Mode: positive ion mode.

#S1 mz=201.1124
strong (>30%): 81.070 [C6H9+] 95.086 [C7H11+] 119.086 [C9H11+] 123.080 [C8H11O+] 137.096 [C9H13O+]
medium (5-30%): 67.055 [C5H7+] 71.086 91.054 [C7H7+] 93.070 [C7H9+] 99.081 [C6H11O+] 109.101 [C8H13+] 123.117 [C9H15+] 165.091 [C10H13O2+] 201.112 [C10H17O4+ (precursor)]
Call: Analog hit: FA 12:2;O2 | [M+H]+ | delta -28.0313 | -C2H4. So [M+H]+ of C10H16O4. Treat the relationship as a lead only. Eluted at 148 s.

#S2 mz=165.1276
strong (>30%): 67.055 [C5H7+] 81.034 [C5H5O+] 81.070 [C6H9+] 91.054 [C7H7+] 93.070 [C7H9+] 105.070 [C8H9+] 119.086 [C9H11+] 121.101 [C9H13+] 137.096 [C9H13O+] 147.117 [C11H15+] 165.128 [C11H17O+ (precursor)]
medium (5-30%): 95.086 [C7H11+] 109.101 [C8H13+] 120.081
Call: The ion is best explained as C11H17O+. Eluted at 170 s.

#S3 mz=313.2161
strong (>30%): 85.029 [C4H5O2+] 295.205 [C21H27O+] 313.216 [C21H29O2+ (precursor)]
medium (5-30%): 81.070 [C6H9+] 93.070 [C7H9+] 119.086 [C9H11+] 131.086 [C10H11+] 133.101 [C10H13+] 145.101 [C11H13+] 157.101 [C12H13+] 159.117 [C12H15+] 169.086 253.195 [C19H25+] 283.205 [C20H27O+]
Call: The ion is C21H29O2+. Eluted at 181 s.

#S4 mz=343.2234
strong (>30%): 85.029 [C4H5O2+] 343.223 [C17H31N2O5+ (precursor)]
medium (5-30%): 60.081 [C3H10N+] 103.039 144.102 [C7H14NO2+] 200.128 [C10H18NO3+]
weak (<5%): 71.086 81.070 95.086 112.039 [C5H6NO2+] 112.112 130.050 [C5H8NO3+] 140.107 284.149 [C14H22NO5+]
Call: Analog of CAR 8:1; mass difference +57.0215, +C2H3NO. So [M+H]+ of C17H30N2O5. The link is tentative. Eluted at 169 s.

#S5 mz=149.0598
strong (>30%): 93.070 [C7H9+] 149.060 [C9H9O2+ (precursor)]
medium (5-30%): 55.018 [C3H3O+] 67.055 [C5H7+] 79.055 [C6H7+] 81.070 91.054 [C7H7+] 95.049 [C6H7O+] 103.054 [C8H7+] 105.070 [C8H9+] 107.086 121.065 [C8H9O+] 121.101 131.086
Call: The ion is C9H9O2+. Possibly formed in the source. Eluted at 184 s.

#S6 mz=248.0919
strong (>30%): 84.045 [C4H6NO+] 91.054 [C7H7+] 120.081 [C8H10N+] 129.066 202.086 [C12H12NO2+]
medium (5-30%): 71.050 [C4H7O+] 102.055 [C4H8NO2+] 103.054 [C8H7+] 107.086 [C8H11+] 122.027 130.050 [C5H8NO3+] 131.049 [C9H7O+] 136.076 [C8H10NO+] 184.076 [C12H10NO+]
Call: The ion is C13H14NO4+. Eluted at 141 s.
Ranked candidates: N-succinyl-phenylalanine, O=C(O)CCC(=O)NC(Cc1ccccc1)C(=O)O as [M+H-H2O]+ 9%; O=CC=CC(=O)NC(Cc1ccccc1)C(=O)O as [M+H]+ (in silico) 7%; 2-(2,5-dihydroxypyrrol-1-yl)-3-phenylpropanoic acid, O=C(O)C(Cc1ccccc1)n1c(O)ccc1O as [M+H]+ 3%; none of these 81%

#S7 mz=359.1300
strong (>30%): 183.099 [C8H16NaO3+]
medium (5-30%): 81.070 [C6H9+] 85.029 [C4H5O2+] 86.097 95.086 [C7H11+] 119.086 [C9H11+] 137.096 [C9H13O+] 165.091 [C10H13O2+] 182.081 199.021 [C6H8NaO6+] 359.130 [C14H24NaO9+ (precursor)]
weak (<5%): 93.070 [C7H9+] 114.066 147.080 [C10H11O+]
Call: Likely formula C14H24O9 ([M+Na]+, ion C14H24NaO9+). Eluted at 152 s.

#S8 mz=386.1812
strong (>30%): 105.070 [C8H9+] 147.117 [C11H15+]
medium (5-30%): 79.054 [C6H7+] 81.070 [C6H9+] 85.029 [C4H5O2+] 91.054 [C7H7+] 93.070 [C7H9+] 107.086 [C8H11+] 119.086 [C9H11+] 123.044 [C7H7O2+] 137.060 [C8H9O2+] 151.076 [C9H11O2+] 175.112 [C12H15O+] 193.123 [C12H17O2+]
Call: Likely formula C18H24O8 ([M+NH4]+, ion C18H28NO8+). Likely class: Organooxygen compounds. Eluted at 222 s.

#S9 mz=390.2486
strong (>30%): 85.029 [C4H5O2+] 147.117 [C11H15+] 390.249 [C19H36NO7+ (precursor)]
medium (5-30%): 60.081 [C3H10N+] 144.102 [C7H14NO2+] 157.101 [C12H13+] 165.128 [C11H17O+] 175.112 [C12H15O+] 187.133 [C10H19O3+] 193.122 [C12H17O2+] 211.133 [C12H19O3+] 229.144 [C12H21O4+] 267.159 271.154 [C14H23O5+]
Call: Likely formula C19H35NO7 ([M+H]+, ion C19H36NO7+). Eluted at 156 s.

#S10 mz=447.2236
strong (>30%): 107.086 [C8H11+] 109.101 [C8H13+] 111.081 [C7H11O+] 125.096 [C8H13O+] 133.101 [C10H13+] 135.117 [C10H15+] 145.101 [C11H13+] 147.117 [C11H15+] 153.128 [C10H17O+] 189.164 [C14H21+] 217.159 [C15H21O+] 235.169 [C15H23O2+] 253.179 [C15H25O3+]
medium (5-30%): 71.049 [C4H7O+]
Call: The ion is C21H35O10+. Eluted at 180 s.

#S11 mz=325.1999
strong (>30%): 81.070 [C6H9+] 85.029 93.070 [C7H9+] 95.086 [C7H11+] 123.081 [C8H11O+] 131.086 [C10H11+] 133.101 [C10H13+] 145.101 [C11H13+] 149.096 [C10H13O+] 253.159 [C18H21O+] 271.169 [C18H23O2+] 289.179 [C18H25O3+] 307.190 [C18H27O4+] 325.200 [C18H29O5+ (precursor)]
Call: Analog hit: FA 18:2;O3 | [M+H-H2O]+ | delta +13.9793 | +O -H2. That gives C18H29O5+. The scaffold is a hypothesis. Eluted at 195 s.

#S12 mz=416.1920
strong (>30%): 159.117 [C12H15+] 205.123 [C13H17O2+]
medium (5-30%): 85.029 [C4H5O2+] 141.018 [C6H5O4+] 147.081 [C10H11O+] 163.075 [C10H11O2+] 180.102 [C10H14NO2+] 187.112 [C13H15O+] 206.126 240.159 [C13H22NO3+]
weak (<5%): 117.070 [C9H9+] 177.091 201.128 [C14H17O+] 205.087
Call: Likely formula C19H26O9 ([M+NH4]+, ion C19H30NO9+). Eluted at 163 s.

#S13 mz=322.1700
strong (>30%): 71.050 [C4H7O+] 81.070 [C6H9+] 85.065 [C5H9O+] 147.117 [C11H15+] 165.128 [C11H17O+] 183.138 [C11H19O2+] 215.110 [C11H19O2S+] 305.141 [C14H25O5S+] 322.168 [C14H28NO5S+ (precursor)]
medium (5-30%): 88.039 [C3H6NO2+] 105.070 [C8H9+] 119.086 [C9H11+] 121.101 [C9H13+] 123.117 [C9H15+]
Call: Likely formula C14H27NO5S ([M+H]+, ion C14H28NO5S+). Likely class: Carboxylic acids and derivatives. Eluted at 146 s.

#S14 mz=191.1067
strong (>30%): 145.101 [C11H13+] 191.107 [C12H15O2+ (precursor)]
medium (5-30%): 79.054 [C6H7+] 91.054 [C7H7+] 105.070 [C8H9+] 107.049 [C7H7O+] 117.070 [C9H9+] 119.086 [C9H11+] 131.086 [C10H11+] 135.044 [C8H7O2+] 146.060 149.060 [C9H9O2+] 163.112 [C11H15O+] 173.096 [C12H13O+]
Call: C12H14O2, [M+H]+: CCC=Cc1oc(O)c2c1CCC=C2 or an isomer (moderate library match). Eluted at 177 s.

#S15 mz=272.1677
strong (>30%): 67.055 [C5H7+] 81.070 [C6H9+] 85.011 [C4H5S+] 93.070 [C7H9+] 95.086 [C7H11+] 107.086 [C8H11+] 109.101 [C8H13+] 115.058 [C6H11S+] 127.021 [C6H7OS+] 135.117 [C10H15+] 145.032 [C6H9O2S+] 195.120 [C12H19S+] 255.141 [C14H23O2S+]
medium (5-30%): 149.133 [C11H17+]
Call: The ion is C14H26NO2S+. Eluted at 216 s.

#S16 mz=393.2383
strong (>30%): 84.081 [C5H10N+] 151.076 [C9H11O2+] 180.138 [C11H18NO+] 243.170 [C12H23N2O3+] 393.239 [C21H33N2O5+ (precursor)]
medium (5-30%): 121.101 [C9H13+] 130.086 [C6H12NO2+] 147.113 [C6H15N2O2+] 181.123 [C11H17O2+] 192.138 [C12H18NO+] 200.128 [C10H18NO3+] 229.123 [C15H17O2+] 247.133 [C15H19O3+] 255.170 [C13H23N2O3+]
Call: Likely formula C21H32N2O5 ([M+H]+, ion C21H33N2O5+). Eluted at 165 s.

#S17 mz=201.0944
strong (>30%): 81.070 [C6H9+] 95.086 [C7H11+] 119.086 [C9H11+] 123.080 [C8H11O+] 137.096 [C9H13O+]
medium (5-30%): 67.055 [C5H7+] 79.054 [C6H7+] 91.054 [C7H7+] 93.070 [C7H9+] 99.081 [C6H11O+] 109.101 [C8H13+] 123.117 [C9H15+] 165.091 [C10H13O2+] 173.117
Call: The ion is C10H17O2S+. Eluted at 149 s.

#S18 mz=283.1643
strong (>30%): 129.066 [C5H9N2O2+] 130.050 [C5H8NO3+] 137.096 [C9H13O+] 147.077 [C5H11N2O3+]
medium (5-30%): 84.045 [C4H6NO+] 93.070 [C7H9+] 95.086 [C7H11+] 109.101 [C8H13+] 119.086 [C9H11+] 131.086 [C10H11+] 154.123 [C9H16NO+] 191.107 [C12H15O2+] 219.102 [C13H15O3+] 283.165 [C14H23N2O4+ (precursor)]
Call: The ion is C14H23N2O4+. Likely class: Carboxylic acids and derivatives. Eluted at 173 s.

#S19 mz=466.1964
strong (>30%): 466.197 [C25H28N3O6+ (precursor)]
medium (5-30%): 163.087 [C9H11N2O+] 225.103 [C14H13N2O+] 239.118 [C15H15N2O+] 285.123 [C16H17N2O3+] 297.123 [C17H17N2O3+] 304.117 [C16H18NO5+] 319.129 [C16H19N2O5+] 343.128 [C18H19N2O5+] 389.149 [C23H21N2O4+] 391.153 406.177 [C23H24N3O4+] 451.174 [C24H25N3O6+•]
weak (<5%): 189.103 [C11H13N2O+]
Call: Likely formula C25H27N3O6 ([M+H]+, ion C25H28N3O6+). Likely class: Tetrapyrroles and derivatives. Eluted at 226 s.
Ranked candidates for C25H27N3O6 [M+H]+: Uroerythrin, C=CC1=C(C)C(=O)N=C1C=c1[nH]c(=Cc2[nH]c(O)c(C)c2CCC(=O)O)c(CCC(=O)O)c1C 29%; C=CC1=C(C)C(=Cc2[nH]c(C=C3NC(=O)C(C)=C3CCC(=O)O)c(CCC(=O)O)c2C)NC1=O 25%; none of these 46%

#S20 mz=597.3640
strong (>30%): 367.300 [C26H39O+] 385.311 [C26H41O2+]
medium (5-30%): 95.086 [C7H11+] 113.096 [C7H13O+] 129.091 [C7H13O2+] 145.101 [C11H13+] 159.117 [C12H15+] 161.133 [C12H17+] 213.164 [C16H21+] 215.180 [C16H23+] 227.180 [C17H23+] 253.195 [C19H25+] 323.273 [C24H35+] 349.289
Call: The ion is C32H53O10+. Likely class: Steroids and steroid derivatives. Eluted at 227 s.

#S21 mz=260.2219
strong (>30%): 224.201 [C14H26NO+] 242.212 [C14H28NO2+] 260.222 [C14H30NO3+ (precursor)]
medium (5-30%): 67.055 [C5H7+] 69.070 [C5H9+] 81.070 [C6H9+] 83.086 [C6H11+] 95.086 [C7H11+] 97.101 [C7H13+] 109.101 [C8H13+] 133.101 [C10H13+] 170.060 189.164 [C14H21+] 243.215
Call: Likely formula C14H29NO3 ([M+H]+, ion C14H30NO3+). Likely class: Fatty Acyls. Eluted at 180 s.

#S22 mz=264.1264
strong (>30%): 83.086 [C6H11+] 122.027 [C3H8NO2S+] 130.050 [C5H8NO3+]
medium (5-30%): 55.055 [C4H7+] 76.022 [C2H6NS+] 84.045 [C4H6NO+] 88.039 [C3H6NO2+] 91.054 [C7H7+] 129.066 136.076 [C8H10NO+] 147.076 159.084 [C8H15OS+] 164.038 [C5H10NO3S+] 205.089 [C9H17O3S+]
Call: Likely formula C11H21NO4S ([M+H]+, ion C11H22NO4S+). Likely class: Carboxylic acids and derivatives. Eluted at 147 s.

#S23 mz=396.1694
strong (>30%): 125.096 [C8H13O+] 203.110 [C10H19O2S+]
medium (5-30%): 61.011 [C2H5S+] 83.086 [C6H11+] 97.101 [C7H13+] 115.058 [C6H11S+] 143.107 [C8H15O2+] 220.137 [C10H22NO2S+]
weak (<5%): 85.029 [C4H5O2+] 113.023 141.018 204.113 379.142 396.168 [C16H30NO8S+ (precursor)]
Call: Ion formula probably C16H30NO8S+. Eluted at 152 s.

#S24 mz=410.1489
strong (>30%): 97.065 [C6H9O+] 120.048 [C4H10NOS+] 216.106 [C10H18NO2S+]
medium (5-30%): 55.018 [C3H3O+] 86.060 [C4H8NO+] 174.095 [C8H16NOS+] 175.079 [C8H15O2S+] 234.116 [C10H20NO3S+]
weak (<5%): 69.070 [C5H9+] 98.068 102.038 103.021 115.076 217.107
Call: Likely formula C16H27NO9S ([M+H]+, ion C16H28NO9S+). Likely class: Fatty Acyls. Eluted at 141 s.

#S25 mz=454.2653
strong (>30%): 95.086 [C7H11+] 189.164 [C14H21+] 197.190 [C13H25O+] 207.175 [C14H23O+] 225.185 [C14H25O2+] 243.196 [C14H27O3+]
medium (5-30%): 81.070 [C6H9+] 83.086 [C6H11+] 97.101 [C7H13+] 109.101 [C8H13+] 123.117 [C9H15+] 133.101 [C10H13+] 179.180 [C13H23+] 279.156
Call: Likely formula C20H36O10 ([M+NH4]+, ion C20H40NO10+). Likely class: Fatty Acyls. Eluted at 217 s.

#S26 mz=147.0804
strong (>30%): 91.054 [C7H7+] 119.086 [C9H11+] 147.081 [C10H11O+ (precursor)]
medium (5-30%): 79.055 [C6H7+] 105.070 [C8H9+] 107.049 [C7H7O+] 117.070 [C9H9+] 123.965 129.070 [C10H9+]
weak (<5%): 76.022 118.065 124.015 132.057 137.096
Call: The ion is C10H11O+. Eluted at 202 s.

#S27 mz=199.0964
strong (>30%): 135.080 [C9H11O+] 153.091 [C9H13O2+] 181.086 [C10H13O3+]
medium (5-30%): 67.055 [C5H7+] 93.070 [C7H9+] 107.086 [C8H11+] 109.101 [C8H13+] 111.080 [C7H11O+] 117.070 [C9H9+] 119.086 [C9H11+] 139.075 [C8H11O2+] 163.076 [C10H11O2+] 199.096 [C10H15O4+ (precursor)]
weak (<5%): 182.089
Call: Level 3: related to the [M+H]+ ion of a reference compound, CC(C(=O)O)=C1CCC2(C)CCC(O)C(C)C2C1=O, with -C5H8 (-68.0626 Da). Formula C10H14O4, [M+H]+. Reads as a prenyl unit removed. The formula is firmer than the structure. Eluted at 153 s.

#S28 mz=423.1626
strong (>30%): 151.076 [C9H11O2+]
medium (5-30%): 133.101 [C10H13+] 141.018 [C6H5O4+] 165.128 [C11H17O+] 193.123 [C12H17O2+] 194.126 211.133 [C12H19O3+] 229.123 [C15H17O2+] 229.144 [C12H21O4+] 230.147 247.133 [C15H19O3+] 291.086 [C15H15O6+]
weak (<5%): 147.117 [C11H15+] 203.107 [C13H15O2+]
Call: The ion is C21H27O9+. Eluted at 185 s.

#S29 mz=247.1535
strong (>30%): 147.117 [C11H15+] 165.128 [C11H17O+] 229.144 [C12H21O4+]
medium (5-30%): 81.070 [C6H9+] 84.045 91.054 [C7H7+] 105.070 [C8H9+] 119.086 [C9H11+] 121.101 [C9H13+] 123.117 [C9H15+] 129.066 157.101 [C12H13+] 175.112 [C12H15O+] 193.123 [C12H17O2+]
Call: Likely formula C12H22O5 ([M+H]+, ion C12H23O5+). Eluted at 170 s.
Ranked candidates for C12H22O5 [M+H]+: 3-hydroxydodecanedioic acid, O=C(O)CCCCCCCCC(O)CC(=O)O 43%; 6-hydroxydodecanedioic acid, O=C(O)CCCCCC(O)CCCCC(=O)O 8%; 5-hydroxydodecanedioic acid, O=C(O)CCCCCCC(O)CCCC(=O)O 5%; none of these 44%

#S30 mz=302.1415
strong (>30%): 119.086 [C9H11+] 147.081 [C10H11O+] 161.096 [C11H13O+] 189.091 [C12H13O2+] 207.102 [C12H15O3+] 225.112 [C12H17O4+] 285.115 [C14H21O4S+]
medium (5-30%): 85.029 [C4H5O2+] 105.070 [C8H9+] 107.049 [C7H7O+] 133.101 [C10H13+] 143.086 [C11H11+] 171.081 [C12H11O+] 179.107 [C11H15O2+]
Call: The ion is C14H24NO4S+. Eluted at 153 s.

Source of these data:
Source: Homo sapiens
Mass spectrometer: Q Exactive
Material: urine
Clinical group: healthy
Method: C18 positive ESI, Q Exactive
Extract: methanol
Dataset: Amerindians UrbanizationGradient
